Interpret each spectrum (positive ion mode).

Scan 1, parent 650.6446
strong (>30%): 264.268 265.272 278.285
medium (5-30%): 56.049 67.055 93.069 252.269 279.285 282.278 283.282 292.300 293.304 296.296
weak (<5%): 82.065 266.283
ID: Cer 42:1;O2, C42H83NO3, [M+H]+; ceramide by its class-specific fragments. It comes off at 834 s.
Fragment ions: 56.049: C3H6N+ | 67.055: C5H7+ | 82.065: C5H8N+ | 252.269: C17H34N+ | 264.268: C18H34N+ | 266.283: C18H36N+ | 278.285: C19H36N+ | 282.278: C18H36NO+ | 292.300: C20H38N+ | 296.296: C19H38NO+

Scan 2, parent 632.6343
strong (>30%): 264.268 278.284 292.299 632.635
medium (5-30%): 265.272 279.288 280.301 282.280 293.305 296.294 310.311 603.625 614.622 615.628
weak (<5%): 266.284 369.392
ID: Ion formula C42H82NO2+; adduct and structure open. It comes off at 823 s.
Fragment ions: 264.268: C18H34N+ | 266.284: C18H36N+ | 278.284: C19H36N+ | 280.301: C19H38N+ | 282.280: C18H36NO+ | 292.299: C20H38N+ | 296.294: C19H38NO+ | 310.311: C20H40NO+ | 614.622: C42H80NO+ | 632.635: C42H82NO2+ (precursor)

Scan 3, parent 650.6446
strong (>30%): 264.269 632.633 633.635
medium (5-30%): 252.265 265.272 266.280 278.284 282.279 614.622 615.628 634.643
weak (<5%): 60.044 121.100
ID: Fragments are those of a ceramide. Mass fits Cer 18:1;O2/24:0, C42H83NO3, as [M+H]+. It comes off at 842 s.
Fragment ions: 60.044: C2H6NO+ | 121.100: C9H13+ | 264.269: C18H34N+ | 278.284: C19H36N+ | 282.279: C18H36NO+ | 614.622: C42H80NO+ | 632.633: C42H82NO2+

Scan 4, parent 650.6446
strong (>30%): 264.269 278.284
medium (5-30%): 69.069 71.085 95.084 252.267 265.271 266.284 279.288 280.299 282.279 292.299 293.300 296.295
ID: [M+H]+ of Cer 42:1;O2, C42H83NO3 (rule-based lipid annotation). It comes off at 831 s.
Fragment ions: 69.069: C5H9+ | 71.085: C5H11+ | 264.269: C18H34N+ | 266.284: C18H36N+ | 278.284: C19H36N+ | 280.299: C19H38N+ | 282.279: C18H36NO+ | 292.299: C20H38N+ | 296.295: C19H38NO+

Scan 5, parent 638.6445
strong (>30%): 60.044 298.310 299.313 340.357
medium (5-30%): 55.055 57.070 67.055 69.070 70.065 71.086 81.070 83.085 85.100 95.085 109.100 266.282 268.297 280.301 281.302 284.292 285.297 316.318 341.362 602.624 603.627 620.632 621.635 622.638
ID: C41H84NO3+; most likely C41H83NO3 as [M+H]+. No structure assigned. It comes off at 826 s.
Fragment ions: 55.055: C4H7+ | 57.070: C4H9+ | 60.044: C2H6NO+ | 69.070: C5H9+ | 70.065: C4H8N+ | 71.086: C5H11+ | 81.070: C6H9+ | 83.085: C6H11+ | 85.100: C6H13+ | 95.085: C7H11+ | 280.301: C19H38N+ | 298.310: C19H40NO+ | 340.357: C22H46NO+ | 602.624: C41H80NO+ | 620.632: C41H82NO2+

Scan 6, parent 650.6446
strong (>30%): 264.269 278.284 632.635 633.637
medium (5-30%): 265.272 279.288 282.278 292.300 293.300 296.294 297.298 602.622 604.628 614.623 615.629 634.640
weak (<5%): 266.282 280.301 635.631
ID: [M+H]+ of Cer 42:1;O2, C42H83NO3 (rule-based lipid annotation). It comes off at 832 s.
Fragment ions: 264.269: C18H34N+ | 278.284: C19H36N+ | 280.301: C19H38N+ | 282.278: C18H36NO+ | 292.300: C20H38N+ | 296.294: C19H38NO+ | 602.622: C41H80NO+ | 614.623: C42H80NO+ | 632.635: C42H82NO2+

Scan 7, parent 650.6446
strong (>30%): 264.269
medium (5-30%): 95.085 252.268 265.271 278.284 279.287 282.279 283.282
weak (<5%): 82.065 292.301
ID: ceramide; Cer 18:1;O2/24:0; C42H83NO3; [M+H]+. It comes off at 839 s.
Fragment ions: 82.065: C5H8N+ | 95.085: C7H11+ | 252.268: C17H34N+ | 264.269: C18H34N+ | 278.284: C19H36N+ | 282.279: C18H36NO+ | 292.301: C20H38N+

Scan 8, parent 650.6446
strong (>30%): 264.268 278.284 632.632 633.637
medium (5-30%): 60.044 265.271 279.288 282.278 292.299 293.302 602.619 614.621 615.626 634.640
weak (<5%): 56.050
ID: Cer 42:1;O2, C42H83NO3, [M+H]+; ceramide by its class-specific fragments. It comes off at 831 s.
Fragment ions: 56.050: C3H6N+ | 60.044: C2H6NO+ | 264.268: C18H34N+ | 278.284: C19H36N+ | 282.278: C18H36NO+ | 292.299: C20H38N+ | 614.621: C42H80NO+ | 632.632: C42H82NO2+

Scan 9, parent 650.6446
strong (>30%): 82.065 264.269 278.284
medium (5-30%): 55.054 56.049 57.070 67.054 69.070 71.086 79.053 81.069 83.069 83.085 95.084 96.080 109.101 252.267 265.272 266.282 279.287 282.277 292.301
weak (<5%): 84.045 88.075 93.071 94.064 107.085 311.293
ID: Fragments are those of a ceramide. Mass fits Cer 42:1;O2, C42H83NO3, as [M+H]+. It comes off at 831 s.
Fragment ions: 55.054: C4H7+ | 56.049: C3H6N+ | 57.070: C4H9+ | 67.054: C5H7+ | 69.070: C5H9+ | 71.086: C5H11+ | 81.069: C6H9+ | 82.065: C5H8N+ | 83.085: C6H11+ | 84.045: C4H6NO+ | 88.075: C4H10NO+ | 93.071: C7H9+ | 94.064: C6H8N+ | 96.080: C6H10N+ | 107.085: C8H11+ | 109.101: C8H13+ | 252.267: C17H34N+ | 264.269: C18H34N+ | 278.284: C19H36N+ | 292.301: C20H38N+ | 311.293: C20H39O2+

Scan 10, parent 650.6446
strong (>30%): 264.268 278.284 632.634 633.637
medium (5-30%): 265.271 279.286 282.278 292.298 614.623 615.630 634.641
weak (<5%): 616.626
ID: Fragments are those of a ceramide. Mass fits Cer 42:1;O2, C42H83NO3, as [M+H]+. It comes off at 838 s.
Fragment ions: 264.268: C18H34N+ | 278.284: C19H36N+ | 282.278: C18H36NO+ | 292.298: C20H38N+ | 614.623: C42H80NO+ | 632.634: C42H82NO2+

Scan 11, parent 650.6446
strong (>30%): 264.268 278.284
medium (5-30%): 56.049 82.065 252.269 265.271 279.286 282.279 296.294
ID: Level 3: Cer 42:1;O2 | C42H83NO3 | [M+H]+. It comes off at 840 s.
Fragment ions: 56.049: C3H6N+ | 82.065: C5H8N+ | 252.269: C17H34N+ | 264.268: C18H34N+ | 278.284: C19H36N+ | 282.279: C18H36NO+ | 296.294: C19H38NO+

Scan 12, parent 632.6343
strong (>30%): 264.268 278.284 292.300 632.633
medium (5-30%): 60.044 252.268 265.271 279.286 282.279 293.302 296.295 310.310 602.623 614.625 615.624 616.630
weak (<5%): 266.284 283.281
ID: Ion formula C42H82NO2+; adduct and structure open. It comes off at 827 s.
Fragment ions: 60.044: C2H6NO+ | 252.268: C17H34N+ | 264.268: C18H34N+ | 266.284: C18H36N+ | 278.284: C19H36N+ | 282.279: C18H36NO+ | 292.300: C20H38N+ | 296.295: C19H38NO+ | 310.310: C20H40NO+ | 602.623: C41H80NO+ | 614.625: C42H80NO+ | 632.633: C42H82NO2+ (precursor)

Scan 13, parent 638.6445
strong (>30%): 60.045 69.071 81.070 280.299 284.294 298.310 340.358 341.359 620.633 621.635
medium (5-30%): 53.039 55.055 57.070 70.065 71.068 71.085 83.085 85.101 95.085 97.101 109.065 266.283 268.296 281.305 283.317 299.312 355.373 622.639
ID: C41H84NO3+; most likely C41H83NO3 as [M+H]+. No structure assigned. Class: Sphingolipids. It comes off at 835 s.
Fragment ions: 53.039: C4H5+ | 55.055: C4H7+ | 57.070: C4H9+ | 60.045: C2H6NO+ | 69.071: C5H9+ | 70.065: C4H8N+ | 71.085: C5H11+ | 81.070: C6H9+ | 83.085: C6H11+ | 85.101: C6H13+ | 95.085: C7H11+ | 97.101: C7H13+ | 109.065: C7H9O+ | 266.283: C18H36N+ | 280.299: C19H38N+ | 284.294: C18H38NO+ | 298.310: C19H40NO+ | 340.358: C22H46NO+ | 620.633: C41H82NO2+

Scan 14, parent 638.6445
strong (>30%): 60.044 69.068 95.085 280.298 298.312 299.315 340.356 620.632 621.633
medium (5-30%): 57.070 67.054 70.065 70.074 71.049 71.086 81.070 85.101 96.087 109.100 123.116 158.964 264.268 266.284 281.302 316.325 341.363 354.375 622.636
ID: C41H84NO3+; most likely C41H83NO3 as [M+H]+. No structure assigned. It comes off at 823 s.
Fragment ions: 57.070: C4H9+ | 60.044: C2H6NO+ | 67.054: C5H7+ | 70.065: C4H8N+ | 71.049: C4H7O+ | 71.086: C5H11+ | 81.070: C6H9+ | 85.101: C6H13+ | 95.085: C7H11+ | 109.100: C8H13+ | 264.268: C18H34N+ | 266.284: C18H36N+ | 280.298: C19H38N+ | 298.312: C19H40NO+ | 340.356: C22H46NO+ | 620.632: C41H82NO2+

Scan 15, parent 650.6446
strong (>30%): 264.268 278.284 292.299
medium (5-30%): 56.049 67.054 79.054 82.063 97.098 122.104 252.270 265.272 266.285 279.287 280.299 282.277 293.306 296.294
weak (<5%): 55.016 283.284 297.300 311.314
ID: Cer 42:1;O2, C42H83NO3, [M+H]+; ceramide by its class-specific fragments. Only the total of carbons and double bonds is known. It comes off at 825 s.
Fragment ions: 56.049: C3H6N+ | 67.054: C5H7+ | 79.054: C6H7+ | 264.268: C18H34N+ | 266.285: C18H36N+ | 278.284: C19H36N+ | 280.299: C19H38N+ | 282.277: C18H36NO+ | 292.299: C20H38N+ | 296.294: C19H38NO+

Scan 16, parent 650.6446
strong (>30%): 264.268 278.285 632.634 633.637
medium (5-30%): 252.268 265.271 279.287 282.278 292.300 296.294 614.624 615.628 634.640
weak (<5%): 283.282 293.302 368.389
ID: Lipid: Cer 42:1;O2 (C42H83NO3, [M+H]+). It comes off at 833 s.
Fragment ions: 252.268: C17H34N+ | 264.268: C18H34N+ | 278.285: C19H36N+ | 282.278: C18H36NO+ | 292.300: C20H38N+ | 296.294: C19H38NO+ | 368.389: C24H50NO+ | 614.624: C42H80NO+ | 632.634: C42H82NO2+

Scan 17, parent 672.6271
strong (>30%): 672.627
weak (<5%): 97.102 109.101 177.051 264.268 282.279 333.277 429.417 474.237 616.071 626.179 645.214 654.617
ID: Lipid Cer 42:1;O2 (C42H83NO3, [M+Na]+); chains and positions are not fixed. Another ion of the same compound would help confirm this. It comes off at 833 s.
Fragment ions: 109.101: C8H13+ | 264.268: C18H34N+ | 282.279: C18H36NO+ | 654.617: C42H81NNaO2+ | 672.627: C42H83NNaO3+ (precursor)

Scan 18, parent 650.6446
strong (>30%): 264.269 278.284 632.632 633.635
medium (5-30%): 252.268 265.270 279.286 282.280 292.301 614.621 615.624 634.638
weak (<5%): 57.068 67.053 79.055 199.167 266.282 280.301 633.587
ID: Lipid: Cer 42:1;O2 (C42H83NO3, [M+H]+). Sum composition; the individual chains are not resolved. It comes off at 827 s.
Fragment ions: 79.055: C6H7+ | 252.268: C17H34N+ | 264.269: C18H34N+ | 278.284: C19H36N+ | 280.301: C19H38N+ | 282.280: C18H36NO+ | 614.621: C42H80NO+ | 632.632: C42H82NO2+

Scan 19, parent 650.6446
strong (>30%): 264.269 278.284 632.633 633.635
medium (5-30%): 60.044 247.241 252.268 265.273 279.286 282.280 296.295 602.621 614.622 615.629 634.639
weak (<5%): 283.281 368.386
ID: Level 3: Cer 42:1;O2 | C42H83NO3 | [M+H]+. It comes off at 841 s.
Fragment ions: 60.044: C2H6NO+ | 247.241: C18H31+ | 252.268: C17H34N+ | 264.269: C18H34N+ | 278.284: C19H36N+ | 282.280: C18H36NO+ | 296.295: C19H38NO+ | 602.621: C41H80NO+ | 614.622: C42H80NO+ | 632.633: C42H82NO2+

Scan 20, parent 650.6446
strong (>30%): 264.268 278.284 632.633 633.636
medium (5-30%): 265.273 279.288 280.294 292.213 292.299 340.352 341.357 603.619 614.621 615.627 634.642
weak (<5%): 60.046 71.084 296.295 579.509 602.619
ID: Lipid: Cer 42:1;O2 (C42H83NO3, [M+H]+). It comes off at 825 s.
Fragment ions: 264.268: C18H34N+ | 278.284: C19H36N+ | 292.299: C20H38N+ | 296.295: C19H38NO+ | 614.621: C42H80NO+ | 632.633: C42H82NO2+

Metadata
Species: Tunicata
Mass spectrometer: 6545 Q-TOF LC/MS
Preparation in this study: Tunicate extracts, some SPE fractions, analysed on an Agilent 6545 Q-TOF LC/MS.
Material: tunicate
Method: Agilent 6545 Q-TOF LC/MS
Dataset: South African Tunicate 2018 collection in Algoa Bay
